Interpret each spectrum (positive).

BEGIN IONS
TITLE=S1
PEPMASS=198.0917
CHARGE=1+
154.0658 113 C11H8N+ loss of C2H4O
155.0717 41
167.0733 56 C12H9N+•
168.0825 41
170.0975 30
180.0803 31 C13H10N+ loss of H2O
183.0684 484 C12H9NO+•
184.0745 132
196.0761 359
198.0921 999 precursor
END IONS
Ion formula C13H12NO+; adduct and structure open. Confidence 1.00. Elutes at 9.4 min.

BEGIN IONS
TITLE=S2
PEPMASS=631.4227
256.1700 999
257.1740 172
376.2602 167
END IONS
No confident match or formula. Elutes at 9.6 min.

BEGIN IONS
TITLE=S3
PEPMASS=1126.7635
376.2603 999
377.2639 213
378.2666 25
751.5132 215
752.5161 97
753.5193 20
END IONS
Not annotated. Elutes at 9.6 min.

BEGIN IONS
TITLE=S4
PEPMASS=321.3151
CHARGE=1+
81.0698 105 C6H9+
83.0857 131 C6H11+
93.0701 77 C7H9+
95.0855 178 C7H11+
97.1014 121 C7H13+
109.1012 106 C8H13+
121.1010 88 C9H13+
135.1167 73 C10H15+ loss of C12H26O
303.3045 147 C22H39+ loss of H2O
321.3156 999 precursor
END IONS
Ion formula C22H41O+; adduct and structure open. Confidence 0.99. Elutes at 17.9 min.

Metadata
Organism or sample type: Burkholderia
Acquired on: impact
Time: 24 h
Extract: solid-phase extraction
Medium: LB
Data set: Burkholderia trimethoprim LB
Tags: Burkholderia, Trimethoprim
